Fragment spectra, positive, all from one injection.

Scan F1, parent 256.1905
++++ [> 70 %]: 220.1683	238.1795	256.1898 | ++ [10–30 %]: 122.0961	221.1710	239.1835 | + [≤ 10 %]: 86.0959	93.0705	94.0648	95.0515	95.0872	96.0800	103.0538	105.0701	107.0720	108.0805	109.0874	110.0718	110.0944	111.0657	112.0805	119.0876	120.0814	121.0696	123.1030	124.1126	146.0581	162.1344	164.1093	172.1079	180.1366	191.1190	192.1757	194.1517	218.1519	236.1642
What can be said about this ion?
Ion C14H26NO3+, likely [M+H]+ of C14H25NO3; structure open. Confidence 0.90. Observed at 1.8 min.
Peak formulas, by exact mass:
  256.1898: C14H26NO3+ (precursor)
  238.1795: C14H24NO2+ (H2O lost)
  220.1683: C14H22NO+ (2 H2O lost)
  124.1126: C8H14N+ (C6H12O3 lost)
  122.0961: C8H12N+ (C6H14O3 lost)
  120.0814: C8H10N+ (C6H16O3 lost)
  108.0805: C7H10N+ (C7H16O3 lost)
  105.0701: C8H9+ (C6H17NO3 lost)
  103.0538: C8H7+ (C6H19NO3 lost)
  96.0800: C6H10N+ (C8H16O3 lost)
  94.0648: C6H8N+ (C8H18O3 lost)
  93.0705: C7H9+ (C7H17NO3 lost)
  86.0959: C5H12N+ (C9H14O3 lost)

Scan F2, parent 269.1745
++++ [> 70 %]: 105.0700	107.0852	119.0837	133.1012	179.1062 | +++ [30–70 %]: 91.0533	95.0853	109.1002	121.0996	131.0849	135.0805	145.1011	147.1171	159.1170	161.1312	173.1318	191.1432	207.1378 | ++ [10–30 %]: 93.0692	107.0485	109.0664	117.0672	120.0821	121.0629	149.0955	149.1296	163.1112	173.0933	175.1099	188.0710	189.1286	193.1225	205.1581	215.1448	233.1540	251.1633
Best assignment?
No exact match. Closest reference: artemisinin, CC1CCC2C(C)C(=O)OC3OC4(C)CCC1C32OO4 ([M+H]+ 283.1540), shifted by -13.9793 (+H2 -O). So [M+H]+ of C15H24O4. The scaffold is a hypothesis. Observed at 1.9 min.
Peak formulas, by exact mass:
  251.1633: C15H23O3+ (H2O lost)
  233.1540: C15H21O2+ (2 H2O lost)
  205.1581: C14H21O+ (CH2O2 + H2O lost)
  193.1225: C12H17O2+ (C3H8O2 lost)
  191.1432: C13H19O+ (C2H6O3 lost)
  179.1062: C11H15O2+ (C4H10O2 lost)
  173.1318: C13H17+ (C2H8O4 lost)
  163.1112: C11H15O+ (C4H10O3 lost)
  159.1170: C12H15+ (C3H10O4 lost)
  149.0955: C10H13O+ (C5H12O3 lost)
  147.1171: C11H15+ (C4H10O4 lost)
  145.1011: C11H13+ (C4H12O4 lost)
  135.0805: C9H11O+ (C6H14O3 lost)
  133.1012: C10H13+ (C5H12O4 lost)
  131.0849: C10H11+ (C5H14O4 lost)
  109.1002: C8H13+ (C7H12O4 lost)
  107.0852: C8H11+ (C7H14O4 lost)
  105.0700: C8H9+ (C7H16O4 lost)
  95.0853: C7H11+ (C8H14O4 lost)
  93.0692: C7H9+ (C8H16O4 lost)
  91.0533: C7H7+ (C8H18O4 lost)

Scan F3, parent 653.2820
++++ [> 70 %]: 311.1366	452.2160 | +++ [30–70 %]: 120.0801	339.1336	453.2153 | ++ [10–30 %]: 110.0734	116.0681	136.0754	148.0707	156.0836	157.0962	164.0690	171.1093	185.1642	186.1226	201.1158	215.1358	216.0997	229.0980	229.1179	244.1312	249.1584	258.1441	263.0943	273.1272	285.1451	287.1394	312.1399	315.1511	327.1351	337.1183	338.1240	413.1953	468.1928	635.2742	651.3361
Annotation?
Best formula C36H39F3N2O6 as [M+H]+; not identified further. Observed at 1.9 min.
Peak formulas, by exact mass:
  635.2742: C36H38F3N2O5+ (H2O lost)
  244.1312: C13H17F3N+
  216.0997: C11H13F3N+
  185.1642: C10H21N2O+
  171.1093: C6H14F3N2+
  164.0690: C7H9F3N+
  157.0962: C7H13N2O2+
  156.0836: C5H12F2NO2+
  136.0754: C8H10NO+
  120.0801: C8H10N+

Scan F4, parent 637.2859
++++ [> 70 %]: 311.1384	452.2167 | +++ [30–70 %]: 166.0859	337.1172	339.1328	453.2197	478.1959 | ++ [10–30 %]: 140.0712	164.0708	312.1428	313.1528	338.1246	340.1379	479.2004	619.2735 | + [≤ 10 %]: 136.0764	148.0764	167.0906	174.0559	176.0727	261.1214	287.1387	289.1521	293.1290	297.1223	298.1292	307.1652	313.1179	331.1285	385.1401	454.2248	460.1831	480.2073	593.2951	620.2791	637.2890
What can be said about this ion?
Ion C33H41N4O9+, likely [M+H]+ of C33H40N4O9; structure open. Confidence 0.94. Observed at 2.0 min.
Chance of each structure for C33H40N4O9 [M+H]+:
  CC1=C(CCC(=O)O)C(=Cc2[nH]c(CC3NC(=O)C(C(O)CO)=C3C)c(C)c2CCC(=O)O)N=C1C=C1NC(=O)C(C)=C1CCO (in silico), p=6%
  Cc1c(C=O)[nH]c(Cc2[nH]c3c(c2C)C(=O)C(C(=O)O)C3c2[nH]c(CC3NC(=O)C(CO)C3C)c(C)c2CCC(=O)O)c1CCO (in silico), p=4%
  other, p=90%
Peak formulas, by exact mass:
  637.2890: C33H41N4O9+ (precursor)
  619.2735: C33H39N4O8+ (H2O lost)
  593.2951: C32H41N4O7+ (CO2 lost)
  479.2004: C23H31N2O9+ (C10H10N2 lost)
  478.1959: C26H28N3O6+ (C7H13NO3 lost)
  452.2167: C25H30N3O5+ (C8H11NO4 lost)
  385.1401: C20H21N2O6+
  339.1328: C19H19N2O4+
  338.1246: C16H20NO7+
  337.1172: C19H17N2O4+
  331.1285: C17H19N2O5+
  313.1528: C18H21N2O3+
  313.1179: C17H17N2O4+
  311.1384: C18H19N2O3+
  307.1652: C16H23N2O4+
  297.1223: C17H17N2O3+
  287.1387: C16H19N2O3+
  261.1214: C14H17N2O3+
  166.0859: C9H12NO2+
  164.0708: C9H10NO2+
  148.0764: C9H10NO+
  140.0712: C7H10NO2+
  136.0764: C8H10NO+

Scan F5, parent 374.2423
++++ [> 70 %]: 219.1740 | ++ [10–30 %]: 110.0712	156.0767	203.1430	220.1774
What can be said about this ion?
Ion C21H32N3O3+, likely [M+H]+ of C21H31N3O3; structure open. Likely class: Carboxylic acids and derivatives. Confidence 0.96. Observed at 2.2 min.
Chance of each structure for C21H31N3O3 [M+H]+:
  CC(C)(C)c1cc(CNC(Cc2cnc[nH]2)C(=O)O)cc(C(C)(C)C)c1O (in silico), p=20%
  other, p=80%
Peak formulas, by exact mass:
  219.1740: C15H23O+ (C6H9N3O2 lost)
  203.1430: C14H19O+ (C7H13N3O2 lost)
  156.0767: C6H10N3O2+
  110.0712: C5H8N3+

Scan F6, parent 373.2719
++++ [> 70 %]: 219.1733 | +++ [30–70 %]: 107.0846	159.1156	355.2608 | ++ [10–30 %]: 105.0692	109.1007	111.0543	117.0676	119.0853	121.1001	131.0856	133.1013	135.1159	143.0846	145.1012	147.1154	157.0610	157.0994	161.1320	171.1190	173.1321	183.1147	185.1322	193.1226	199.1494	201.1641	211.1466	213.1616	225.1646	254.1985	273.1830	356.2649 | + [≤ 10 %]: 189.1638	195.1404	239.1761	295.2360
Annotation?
The ion is C24H37O3+. Confidence 0.98. Observed at 2.3 min.
Peak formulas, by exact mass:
  355.2608: C24H35O2+ (H2O lost)
  273.1830: C18H25O2+ (C6H12O lost)
  225.1646: C17H21+ (C7H16O3 lost)
  219.1733: C15H23O+ (C9H14O2 lost)
  211.1466: C16H19+ (C8H18O3 lost)
  201.1641: C15H21+ (C9H16O3 lost)
  193.1226: C12H17O2+ (C12H20O lost)
  189.1638: C14H21+ (C10H16O3 lost)
  185.1322: C14H17+ (C10H20O3 lost)
  173.1321: C13H17+
  161.1320: C12H17+
  159.1156: C12H15+
  145.1012: C11H13+
  143.0846: C11H11+
  135.1159: C10H15+
  133.1013: C10H13+
  131.0856: C10H11+
  121.1001: C9H13+
  119.0853: C9H11+
  109.1007: C8H13+
  107.0846: C8H11+
  105.0692: C8H9+

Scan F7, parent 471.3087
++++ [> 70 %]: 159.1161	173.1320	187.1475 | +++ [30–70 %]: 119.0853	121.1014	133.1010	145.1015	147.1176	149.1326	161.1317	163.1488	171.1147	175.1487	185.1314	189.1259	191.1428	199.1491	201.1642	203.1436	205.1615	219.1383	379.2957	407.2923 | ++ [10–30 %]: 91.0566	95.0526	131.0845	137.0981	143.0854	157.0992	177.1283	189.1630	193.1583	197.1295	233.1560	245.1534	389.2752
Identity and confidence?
The ion is C29H43O5+. Confidence 0.99. Observed at 2.5 min.
Peak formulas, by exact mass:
  407.2923: C28H39O2+ (CH2O2 + H2O lost)
  245.1534: C16H21O2+
  219.1383: C14H19O2+
  203.1436: C14H19O+
  201.1642: C15H21+
  199.1491: C15H19+
  193.1583: C13H21O+
  191.1428: C13H19O+
  189.1630: C14H21+
  189.1259: C13H17O+
  187.1475: C14H19+
  185.1314: C14H17+
  177.1283: C12H17O+
  175.1487: C13H19+
  173.1320: C13H17+
  163.1488: C12H19+
  161.1317: C12H17+
  159.1161: C12H15+
  149.1326: C11H17+
  147.1176: C11H15+
  145.1015: C11H13+
  143.0854: C11H11+
  133.1010: C10H13+
  131.0845: C10H11+
  121.1014: C9H13+
  119.0853: C9H11+

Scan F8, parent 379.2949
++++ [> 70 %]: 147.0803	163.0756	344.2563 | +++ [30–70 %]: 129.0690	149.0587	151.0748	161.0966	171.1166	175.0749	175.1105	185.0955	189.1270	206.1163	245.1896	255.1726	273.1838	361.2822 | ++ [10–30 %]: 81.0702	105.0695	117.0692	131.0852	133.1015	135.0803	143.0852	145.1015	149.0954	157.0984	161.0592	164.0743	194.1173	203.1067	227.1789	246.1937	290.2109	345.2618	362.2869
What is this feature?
Tentative composition C22H39N2O3+. Confidence 0.54. Observed at 2.5 min.
Peak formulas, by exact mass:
  361.2822: C22H37N2O2+ (H2O lost)
  344.2563: C22H34NO2+ (H2O + NH3 lost)
  290.2109: C18H28NO2+ (C4H11NO lost)
  245.1896: C17H25O+ (C5H14N2O2 lost)
  206.1163: C12H16NO2+ (C10H23NO lost)
  203.1067: C13H15O2+ (C9H24N2O lost)
  194.1173: C11H16NO2+ (C11H23NO lost)
  189.1270: C13H17O+ (C9H22N2O2 lost)
  185.0955: C13H13O+ (C9H26N2O2 lost)
  175.1105: C12H15O+
  175.0749: C11H11O2+
  171.1166: C13H15+
  163.0756: C10H11O2+
  161.0966: C11H13O+
  161.0592: C10H9O2+
  151.0748: C9H11O2+
  149.0954: C10H13O+
  149.0587: C9H9O2+
  147.0803: C10H11O+
  145.1015: C11H13+
  143.0852: C11H11+
  135.0803: C9H11O+
  133.1015: C10H13+
  131.0852: C10H11+
  129.0690: C10H9+
  117.0692: C9H9+
  105.0695: C8H9+
  81.0702: C6H9+

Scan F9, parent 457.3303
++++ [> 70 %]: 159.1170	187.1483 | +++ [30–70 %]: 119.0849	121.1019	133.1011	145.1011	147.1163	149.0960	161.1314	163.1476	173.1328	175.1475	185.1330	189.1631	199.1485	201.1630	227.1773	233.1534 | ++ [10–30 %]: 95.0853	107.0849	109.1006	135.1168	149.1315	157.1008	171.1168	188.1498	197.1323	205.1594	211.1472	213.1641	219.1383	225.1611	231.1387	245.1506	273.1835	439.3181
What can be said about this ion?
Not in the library, but it fragments like Dumortierigenin (CC1(C)CC(O)C23CC(OC2=O)C2(C)C(=CCC4C5(C)CCC(O)C(C)(C)C5CCC42C)C3C1) offset by -14.0157 = -CH2. Likely C29H44O4, observed as [M+H]+. Suggests one CH2 fewer (demethylated form or lower homolog). The link is tentative. Observed at 2.6 min.
Peak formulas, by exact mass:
  231.1387: C15H19O2+
  213.1641: C16H21+
  211.1472: C16H19+
  201.1630: C15H21+
  199.1485: C15H19+
  197.1323: C15H17+
  189.1631: C14H21+
  187.1483: C14H19+
  185.1330: C14H17+
  175.1475: C13H19+
  173.1328: C13H17+
  171.1168: C13H15+
  163.1476: C12H19+
  161.1314: C12H17+
  159.1170: C12H15+
  157.1008: C12H13+
  149.1315: C11H17+
  147.1163: C11H15+
  145.1011: C11H13+
  135.1168: C10H15+
  133.1011: C10H13+
  121.1019: C9H13+
  119.0849: C9H11+
  109.1006: C8H13+
  107.0849: C8H11+
  95.0853: C7H11+

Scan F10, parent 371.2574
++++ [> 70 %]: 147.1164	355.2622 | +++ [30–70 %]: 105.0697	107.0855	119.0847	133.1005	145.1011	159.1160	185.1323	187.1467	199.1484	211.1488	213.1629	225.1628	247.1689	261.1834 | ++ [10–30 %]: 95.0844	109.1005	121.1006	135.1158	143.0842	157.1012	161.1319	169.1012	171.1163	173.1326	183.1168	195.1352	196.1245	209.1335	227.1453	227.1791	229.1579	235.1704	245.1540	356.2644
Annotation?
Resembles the [M+H-2H2O]+ spectrum of 1,3,12-Trihydroxycholan-24-oic acid (CC(CCC(=O)O)C1CCC2C3CCC4CC(O)CC(O)C4(C)C3CC(O)C12C, m/z 373.2737); the precursor differs by -H2. That gives C24H35O3+. The formula is firmer than the structure. Observed at 2.6 min.
Peak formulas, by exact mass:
  261.1834: C17H25O2+ (C7H10O lost)
  247.1689: C16H23O2+ (C8H12O lost)
  245.1540: C16H21O2+ (C8H14O lost)
  229.1579: C16H21O+ (C8H14O2 lost)
  227.1791: C17H23+ (C7H12O3 lost)
  225.1628: C17H21+ (C7H14O3 lost)
  213.1629: C16H21+ (C8H14O3 lost)
  211.1488: C16H19+ (C8H16O3 lost)
  209.1335: C16H17+ (C8H18O3 lost)
  199.1484: C15H19+ (C9H16O3 lost)
  187.1467: C14H19+ (C10H16O3 lost)
  185.1323: C14H17+ (C10H18O3 lost)
  183.1168: C14H15+ (C10H20O3 lost)
  173.1326: C13H17+ (C11H18O3 lost)
  171.1163: C13H15+
  169.1012: C13H13+
  161.1319: C12H17+
  159.1160: C12H15+
  157.1012: C12H13+
  147.1164: C11H15+
  145.1011: C11H13+
  135.1158: C10H15+
  133.1005: C10H13+
  121.1006: C9H13+
  119.0847: C9H11+
  107.0855: C8H11+
  105.0697: C8H9+
  95.0844: C7H11+

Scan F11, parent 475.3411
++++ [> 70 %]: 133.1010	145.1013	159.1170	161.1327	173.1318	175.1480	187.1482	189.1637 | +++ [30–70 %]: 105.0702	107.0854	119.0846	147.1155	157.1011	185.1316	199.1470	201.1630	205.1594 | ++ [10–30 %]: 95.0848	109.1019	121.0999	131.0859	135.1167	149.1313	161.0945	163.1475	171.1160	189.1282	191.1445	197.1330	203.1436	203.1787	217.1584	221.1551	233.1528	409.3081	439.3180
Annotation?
Ion C29H47O5+, likely [M+H]+ of C29H46O5; structure open. Confidence 0.91. Observed at 2.7 min.
Peak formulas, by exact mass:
  439.3180: C29H43O3+ (2 H2O lost)
  409.3081: C28H41O2+ (CH6O3 lost)
  233.1528: C15H21O2+
  217.1584: C15H21O+
  205.1594: C14H21O+
  203.1787: C15H23+
  203.1436: C14H19O+
  201.1630: C15H21+
  199.1470: C15H19+
  197.1330: C15H17+
  189.1637: C14H21+
  189.1282: C13H17O+
  187.1482: C14H19+
  185.1316: C14H17+
  175.1480: C13H19+
  173.1318: C13H17+
  171.1160: C13H15+
  163.1475: C12H19+
  161.1327: C12H17+
  159.1170: C12H15+
  157.1011: C12H13+
  149.1313: C11H17+
  145.1013: C11H13+
  135.1167: C10H15+
  133.1010: C10H13+
  131.0859: C10H11+
  119.0846: C9H11+
  109.1019: C8H13+
  107.0854: C8H11+
  105.0702: C8H9+
  95.0848: C7H11+

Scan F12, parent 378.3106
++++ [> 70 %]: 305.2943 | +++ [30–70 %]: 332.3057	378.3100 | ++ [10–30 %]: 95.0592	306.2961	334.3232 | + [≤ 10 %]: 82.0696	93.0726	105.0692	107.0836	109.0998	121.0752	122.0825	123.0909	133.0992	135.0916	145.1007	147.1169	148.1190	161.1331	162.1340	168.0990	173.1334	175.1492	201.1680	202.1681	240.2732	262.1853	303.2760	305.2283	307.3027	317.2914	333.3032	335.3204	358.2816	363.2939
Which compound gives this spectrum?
Ion C22H40N3O2+, likely [M+H]+ of C22H39N3O2; structure open. Likely class: Carboxylic acids and derivatives. Confidence 0.92. Observed at 2.9 min.
Chance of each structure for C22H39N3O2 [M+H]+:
  CCCCCCCCCCCCCCCC1NC(C(=O)O)Cc2[nH]cnc21 (in silico), p=19%
  other, p=81%
Peak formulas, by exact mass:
  378.3100: C22H40N3O2+ (precursor)
  334.3232: C21H40N3+ (CO2 lost)
  332.3057: C21H38N3+ (CH2O2 lost)
  305.2943: C20H37N2+ (C2H3NO2 lost)
  161.1331: C12H17+
  147.1169: C11H15+
  135.0916: C8H11N2+
  105.0692: C8H9+

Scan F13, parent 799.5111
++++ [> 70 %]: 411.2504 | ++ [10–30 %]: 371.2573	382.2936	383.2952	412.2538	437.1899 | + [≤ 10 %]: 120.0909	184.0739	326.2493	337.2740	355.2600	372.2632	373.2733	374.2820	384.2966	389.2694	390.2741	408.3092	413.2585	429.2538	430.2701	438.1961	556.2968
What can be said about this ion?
The ion is C48H72NaO8+. Confidence 1.00. Observed at 3.1 min.
Peak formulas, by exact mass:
  389.2694: C24H37O4+
  383.2952: C26H39O2+
  373.2733: C24H37O3+
  355.2600: C22H36NaO2+

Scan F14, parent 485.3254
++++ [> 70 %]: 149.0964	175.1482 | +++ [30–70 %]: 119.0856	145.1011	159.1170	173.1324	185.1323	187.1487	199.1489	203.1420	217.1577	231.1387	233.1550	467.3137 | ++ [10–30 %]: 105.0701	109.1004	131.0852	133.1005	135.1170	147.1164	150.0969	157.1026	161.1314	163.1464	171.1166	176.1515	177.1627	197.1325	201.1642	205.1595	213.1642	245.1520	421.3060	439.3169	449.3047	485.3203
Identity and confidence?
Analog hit: Machaerogenin | CC1(CO)CC2C3=CCC4C5(C)CCC(O)C(C)(C)C5CCC4(C)C3(C)CCC23CC1OC3=O | [M+H]+ | delta +13.9793 | +O -H2. Ion C30H45O5+, neutral C30H44O5. Treat the relationship as a lead only. Observed at 3.1 min.
Peak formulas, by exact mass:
  485.3203: C30H45O5+ (precursor)
  245.1520: C16H21O2+
  231.1387: C15H19O2+
  217.1577: C15H21O+
  205.1595: C14H21O+
  203.1420: C14H19O+
  201.1642: C15H21+
  199.1489: C15H19+
  197.1325: C15H17+
  187.1487: C14H19+
  185.1323: C14H17+
  177.1627: C13H21+
  175.1482: C13H19+
  173.1324: C13H17+
  171.1166: C13H15+
  161.1314: C12H17+
  159.1170: C12H15+
  149.0964: C10H13O+
  147.1164: C11H15+
  145.1011: C11H13+
  135.1170: C10H15+
  133.1005: C10H13+
  131.0852: C10H11+
  119.0856: C9H11+
  109.1004: C8H13+
  105.0701: C8H9+

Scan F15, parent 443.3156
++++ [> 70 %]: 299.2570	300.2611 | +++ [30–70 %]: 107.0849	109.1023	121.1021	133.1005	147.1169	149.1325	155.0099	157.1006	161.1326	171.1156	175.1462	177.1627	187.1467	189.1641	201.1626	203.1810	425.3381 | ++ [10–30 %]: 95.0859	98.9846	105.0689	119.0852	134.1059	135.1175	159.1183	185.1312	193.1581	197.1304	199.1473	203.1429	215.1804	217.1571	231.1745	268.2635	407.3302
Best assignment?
The ion is C28H43O4+. Confidence 0.95. Observed at 3.2 min.
Peak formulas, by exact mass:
  299.2570: C18H35O3+ (C10H8O lost)
  231.1745: C16H23O+
  217.1571: C15H21O+
  215.1804: C16H23+
  203.1429: C14H19O+
  201.1626: C15H21+
  199.1473: C15H19+
  193.1581: C13H21O+
  189.1641: C14H21+
  185.1312: C14H17+
  177.1627: C13H21+
  171.1156: C13H15+
  161.1326: C12H17+
  157.1006: C12H13+
  149.1325: C11H17+
  147.1169: C11H15+
  135.1175: C10H15+
  133.1005: C10H13+
  119.0852: C9H11+
  107.0849: C8H11+
  105.0689: C8H9+
  95.0859: C7H11+

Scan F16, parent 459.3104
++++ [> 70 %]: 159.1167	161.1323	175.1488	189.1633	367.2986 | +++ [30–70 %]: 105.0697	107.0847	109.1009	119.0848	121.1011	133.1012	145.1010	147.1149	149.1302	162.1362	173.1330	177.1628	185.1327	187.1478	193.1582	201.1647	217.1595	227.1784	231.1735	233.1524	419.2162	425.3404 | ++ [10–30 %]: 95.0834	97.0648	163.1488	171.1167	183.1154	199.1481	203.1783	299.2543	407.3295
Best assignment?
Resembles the [M+H]+ spectrum of Bridgesigenin A (CC1(CO)CC2C3=CCC4C5(C)CCC(O)C(C)(C)C5CCC4(C)C3(C)C3CC2(CC1O)C(=O)O3, m/z 487.3418); the precursor differs by -C2H4. Likely C28H42O5, observed as [M+H]+. Treat the relationship as a lead only. Observed at 3.2 min.
Peak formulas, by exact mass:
  233.1524: C15H21O2+
  231.1735: C16H23O+
  227.1784: C17H23+
  217.1595: C15H21O+
  203.1783: C15H23+
  201.1647: C15H21+
  199.1481: C15H19+
  189.1633: C14H21+
  187.1478: C14H19+
  185.1327: C14H17+
  183.1154: C14H15+
  177.1628: C13H21+
  175.1488: C13H19+
  173.1330: C13H17+
  171.1167: C13H15+
  163.1488: C12H19+
  161.1323: C12H17+
  159.1167: C12H15+
  145.1010: C11H13+
  133.1012: C10H13+
  121.1011: C9H13+
  119.0848: C9H11+
  109.1009: C8H13+
  107.0847: C8H11+
  105.0697: C8H9+

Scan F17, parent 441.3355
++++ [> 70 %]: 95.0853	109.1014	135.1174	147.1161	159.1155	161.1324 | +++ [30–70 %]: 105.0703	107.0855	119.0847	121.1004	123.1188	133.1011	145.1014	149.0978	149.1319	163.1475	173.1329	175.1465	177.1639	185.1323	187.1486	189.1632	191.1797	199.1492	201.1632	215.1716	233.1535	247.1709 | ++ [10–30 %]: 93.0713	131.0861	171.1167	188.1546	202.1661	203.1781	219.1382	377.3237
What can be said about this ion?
The ion is C29H45O3+. Confidence 1.00. Observed at 3.4 min.
Peak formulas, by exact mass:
  233.1535: C15H21O2+
  219.1382: C14H19O2+
  203.1781: C15H23+
  201.1632: C15H21+
  191.1797: C14H23+
  189.1632: C14H21+
  187.1486: C14H19+
  185.1323: C14H17+
  177.1639: C13H21+
  173.1329: C13H17+
  171.1167: C13H15+
  163.1475: C12H19+
  161.1324: C12H17+
  149.1319: C11H17+
  147.1161: C11H15+
  145.1014: C11H13+
  135.1174: C10H15+
  133.1011: C10H13+
  131.0861: C10H11+
  121.1004: C9H13+
  119.0847: C9H11+
  109.1014: C8H13+
  107.0855: C8H11+
  105.0703: C8H9+
  95.0853: C7H11+

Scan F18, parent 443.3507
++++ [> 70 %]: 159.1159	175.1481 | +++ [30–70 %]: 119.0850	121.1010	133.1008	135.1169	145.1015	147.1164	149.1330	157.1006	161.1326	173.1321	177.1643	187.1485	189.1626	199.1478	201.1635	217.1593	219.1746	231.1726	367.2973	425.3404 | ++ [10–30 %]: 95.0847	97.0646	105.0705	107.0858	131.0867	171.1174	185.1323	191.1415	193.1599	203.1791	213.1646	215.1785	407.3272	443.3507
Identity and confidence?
Level 3: related to the [M+H]+ ion of a known compound, C=C(C)C1CCC2(C(=O)O)CCC3(C)C(CCC4C5(C)CCC(=O)C(C)(C)C5C(O)CC43C)C12, with -CO (-27.9949 Da). So [M+H]+ of C29H46O3. The formula is firmer than the structure. Observed at 3.8 min.
Peak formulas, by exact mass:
  443.3507: C29H47O3+ (precursor)
  425.3404: C29H45O2+ (H2O lost)
  231.1726: C16H23O+
  219.1746: C15H23O+
  217.1593: C15H21O+
  215.1785: C16H23+
  213.1646: C16H21+
  203.1791: C15H23+
  201.1635: C15H21+
  199.1478: C15H19+
  189.1626: C14H21+
  187.1485: C14H19+
  185.1323: C14H17+
  177.1643: C13H21+
  175.1481: C13H19+
  173.1321: C13H17+
  171.1174: C13H15+
  161.1326: C12H17+
  159.1159: C12H15+
  157.1006: C12H13+
  149.1330: C11H17+
  147.1164: C11H15+
  145.1015: C11H13+
  135.1169: C10H15+
  133.1008: C10H13+
  121.1010: C9H13+
  119.0850: C9H11+
  107.0858: C8H11+
  105.0705: C8H9+
  95.0847: C7H11+

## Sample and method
Organism: Mus musculus
Mass spectrometer: impact
Study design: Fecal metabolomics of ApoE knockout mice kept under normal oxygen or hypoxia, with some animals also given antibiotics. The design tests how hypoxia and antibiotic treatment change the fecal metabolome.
Genotype: ApoE knockout
Material: feces
Project: ApoE-Knockout Mice Hypoxia Antibiotics
MassIVE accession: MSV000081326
